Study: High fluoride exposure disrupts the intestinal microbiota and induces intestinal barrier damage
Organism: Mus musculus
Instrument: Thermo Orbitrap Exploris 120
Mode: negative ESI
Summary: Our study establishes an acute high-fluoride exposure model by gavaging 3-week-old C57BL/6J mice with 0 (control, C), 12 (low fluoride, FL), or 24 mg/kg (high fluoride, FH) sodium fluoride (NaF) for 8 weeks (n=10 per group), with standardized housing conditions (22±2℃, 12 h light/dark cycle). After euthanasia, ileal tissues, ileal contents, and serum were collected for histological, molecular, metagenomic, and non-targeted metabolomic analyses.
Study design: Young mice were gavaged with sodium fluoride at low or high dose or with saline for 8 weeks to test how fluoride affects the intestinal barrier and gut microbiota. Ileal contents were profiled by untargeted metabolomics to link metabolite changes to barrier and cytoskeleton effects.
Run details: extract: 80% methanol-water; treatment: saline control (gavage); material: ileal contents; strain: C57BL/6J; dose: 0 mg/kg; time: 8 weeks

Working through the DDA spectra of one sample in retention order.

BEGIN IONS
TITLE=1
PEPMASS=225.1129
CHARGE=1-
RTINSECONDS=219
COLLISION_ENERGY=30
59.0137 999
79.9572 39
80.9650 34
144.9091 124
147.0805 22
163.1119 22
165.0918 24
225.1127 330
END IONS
The ion is C12H17O4-.
Assigned peaks: 225.1127: C12H17O4- (precursor) | 59.0137: C2H3O2- loss of C10H14O2

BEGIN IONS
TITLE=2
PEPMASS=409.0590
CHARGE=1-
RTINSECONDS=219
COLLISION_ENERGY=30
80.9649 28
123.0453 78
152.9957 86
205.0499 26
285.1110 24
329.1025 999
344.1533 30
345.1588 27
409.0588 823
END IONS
Ion C18H17O9S-, likely [M-H]- of C18H18O9S; structure open.
Assigned peaks: 409.0588: C18H17O9S- (precursor) | 329.1025: C18H17O6- loss of SO3 | 123.0453: C7H7O2-

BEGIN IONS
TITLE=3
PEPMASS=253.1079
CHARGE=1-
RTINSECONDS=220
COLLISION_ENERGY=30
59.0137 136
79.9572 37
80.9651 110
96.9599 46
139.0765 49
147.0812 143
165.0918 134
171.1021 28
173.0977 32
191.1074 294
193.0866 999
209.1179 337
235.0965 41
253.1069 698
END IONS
The ion is C13H17O5-.
Assigned peaks: 253.1069: C13H17O5- (precursor) | 235.0965: C13H15O4- loss of H2O | 209.1179: C12H17O3- loss of CO2 | 193.0866: C11H13O3- loss of C2H4O2 | 191.1074: C12H15O2- loss of CH2O3 | 165.0918: C10H13O2- loss of C3H4O3 | 147.0812: C10H11O- loss of C3H6O4 | 139.0765: C8H11O2- loss of C5H6O3 | 59.0137: C2H3O2- loss of C11H14O3

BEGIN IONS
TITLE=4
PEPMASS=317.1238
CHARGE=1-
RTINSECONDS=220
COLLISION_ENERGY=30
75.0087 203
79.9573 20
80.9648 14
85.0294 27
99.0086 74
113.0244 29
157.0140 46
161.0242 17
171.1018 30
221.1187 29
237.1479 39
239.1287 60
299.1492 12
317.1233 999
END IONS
Ion C14H21O8-, likely [M-H]- of C14H22O8; structure open.
Assigned peaks: 317.1233: C14H21O8- (precursor) | 239.1287: C13H19O4- loss of CH2O4 | 221.1187: C13H17O3- loss of CH4O5 | 171.1018: C9H15O3- loss of C5H6O5 | 161.0242: C9H5O3- loss of C5H16O5 | 157.0140: C6H5O5- loss of C8H16O3 | 113.0244: C5H5O3- | 99.0086: C4H3O3- | 85.0294: C4H5O2- | 75.0087: C2H3O3-

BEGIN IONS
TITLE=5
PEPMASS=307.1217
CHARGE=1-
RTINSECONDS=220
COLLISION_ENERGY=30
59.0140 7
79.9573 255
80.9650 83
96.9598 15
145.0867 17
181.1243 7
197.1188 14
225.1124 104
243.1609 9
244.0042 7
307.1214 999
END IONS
Ion C13H23O6S-, likely [M-H]- of C13H24O6S; structure open.
Assigned peaks: 307.1214: C13H23O6S- (precursor) | 225.1124: C12H17O4- loss of CH6O2S | 197.1188: C11H17O3- loss of C2H6O3S | 145.0867: C7H13O3- loss of C6H10O3S | 96.9598: HO4S- | 80.9650: HO3S-

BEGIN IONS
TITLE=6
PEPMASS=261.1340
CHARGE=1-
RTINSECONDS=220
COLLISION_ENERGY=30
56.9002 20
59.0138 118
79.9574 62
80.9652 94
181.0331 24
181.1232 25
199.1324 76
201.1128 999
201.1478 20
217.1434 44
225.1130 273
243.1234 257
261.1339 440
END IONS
The ion is C12H21O6-.
Assigned peaks: 261.1339: C12H21O6- (precursor) | 243.1234: C12H19O5- loss of H2O | 225.1130: C12H17O4- loss of 2 H2O | 217.1434: C11H21O4- loss of CO2 | 201.1128: C10H17O4- loss of C2H4O2 | 59.0138: C2H3O2-

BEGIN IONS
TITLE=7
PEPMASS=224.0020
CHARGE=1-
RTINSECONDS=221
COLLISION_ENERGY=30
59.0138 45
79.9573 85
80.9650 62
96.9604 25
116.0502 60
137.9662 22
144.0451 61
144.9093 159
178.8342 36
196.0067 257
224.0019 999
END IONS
Ion C9H6NO4S-, likely [M-H]- of C9H7NO4S; structure open. Class: Indoles and derivatives.
Structure candidates for C9H7NO4S [M-H]-, most likely first: 0.05 3-formyl-1H-indole-2-sulfonic acid, O=Cc1c(S(=O)(=O)O)[nH]c2ccccc12 | 0.05 3-formyl-1H-indole-5-sulfonic acid, O=Cc1c[nH]c2ccc(S(=O)(=O)O)cc12 | 0.04 2-formyl-1H-indole-3-sulfonic acid, O=Cc1[nH]c2ccccc2c1S(=O)(=O)O | 0.86 none of these
Assigned peaks: 224.0019: C9H6NO4S- (precursor) | 196.0067: C8H6NO3S- loss of CO | 144.0451: C9H6NO- loss of SO3 | 116.0502: C8H6N- loss of CO4S | 96.9604: HO4S- loss of C9H5N | 80.9650: HO3S- loss of C9H5NO

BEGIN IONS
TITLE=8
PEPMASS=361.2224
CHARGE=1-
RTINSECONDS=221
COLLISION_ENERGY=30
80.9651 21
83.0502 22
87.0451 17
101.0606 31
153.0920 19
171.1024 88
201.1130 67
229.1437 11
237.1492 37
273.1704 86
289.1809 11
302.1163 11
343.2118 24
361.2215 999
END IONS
Ion C18H33O7-, likely [M-H]- of C18H34O7; structure open.
Assigned peaks: 361.2215: C18H33O7- (precursor) | 343.2118: C18H31O6- loss of H2O | 289.1809: C18H25O3- loss of H8O4 | 273.1704: C14H25O5- loss of C4H8O2 | 229.1437: C12H21O4- loss of C6H12O3 | 201.1130: C10H17O4- loss of C8H16O3 | 171.1024: C9H15O3- loss of C9H18O4 | 153.0920: C9H13O2- | 101.0606: C5H9O2- | 87.0451: C4H7O2- | 83.0502: C5H7O-

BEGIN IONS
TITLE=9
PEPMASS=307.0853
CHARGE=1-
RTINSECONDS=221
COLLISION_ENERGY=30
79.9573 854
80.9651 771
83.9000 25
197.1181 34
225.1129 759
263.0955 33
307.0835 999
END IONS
The ion is C12H19O7S-.
Assigned peaks: 307.0835: C12H19O7S- (precursor) | 225.1129: C12H17O4- loss of H2O3S | 80.9651: HO3S-

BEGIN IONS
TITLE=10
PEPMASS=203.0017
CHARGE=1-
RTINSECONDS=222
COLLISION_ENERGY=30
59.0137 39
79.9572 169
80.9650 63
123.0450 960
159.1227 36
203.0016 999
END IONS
Ion C7H7O5S-, likely [M-H]- of C7H8O5S; structure open. Class: Organic sulfuric acids and derivatives.
Assigned peaks: 203.0016: C7H7O5S- (precursor) | 123.0450: C7H7O2- loss of SO3 | 80.9650: HO3S- loss of C7H6O2 | 59.0137: C2H3O2- loss of C5H4O3S

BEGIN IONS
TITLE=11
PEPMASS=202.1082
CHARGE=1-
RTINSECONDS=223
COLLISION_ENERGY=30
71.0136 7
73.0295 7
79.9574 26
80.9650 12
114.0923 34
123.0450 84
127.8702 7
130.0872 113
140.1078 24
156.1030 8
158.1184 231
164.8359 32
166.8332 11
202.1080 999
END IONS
Ion C9H16NO4-, likely [M-H]- of C9H17NO4; structure open. Class: Carboxylic acids and derivatives.
Structure candidates for C9H17NO4 [M-H]-, most likely first: 0.23 N-Lactoyl-leucine (N-Lac-Leu), CC(C)CC(NC(=O)C(C)O)C(=O)O | 0.04 N-Lactoyl-isoleucine (N-Lac-Ile), CCC(C)C(NC(=O)C(C)O)C(=O)O (in silico) | 0.73 none of these
Assigned peaks: 202.1080: C9H16NO4- (precursor) | 158.1184: C8H16NO2- loss of CO2 | 140.1078: C8H14NO- loss of CH2O3 | 130.0872: C6H12NO2- loss of C3H4O2 | 123.0450: C7H7O2- loss of C2H9NO2 | 114.0923: C6H12NO- loss of C3H4O3

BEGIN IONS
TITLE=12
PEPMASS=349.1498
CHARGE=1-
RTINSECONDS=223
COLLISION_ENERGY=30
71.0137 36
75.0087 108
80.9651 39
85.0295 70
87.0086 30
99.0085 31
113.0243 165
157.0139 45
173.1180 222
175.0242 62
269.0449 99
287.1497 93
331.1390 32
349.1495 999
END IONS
The ion is C15H25O9-.
Assigned peaks: 349.1495: C15H25O9- (precursor) | 331.1390: C15H23O8- loss of H2O | 287.1497: C14H23O6- loss of CH2O3 | 175.0242: C6H7O6- loss of C9H18O3 | 173.1180: C9H17O3- loss of C6H8O6 | 157.0139: C6H5O5- loss of C9H20O4 | 113.0243: C5H5O3- | 99.0085: C4H3O3- | 87.0086: C3H3O3- | 85.0295: C4H5O2- | 75.0087: C2H3O3- | 71.0137: C3H3O2-
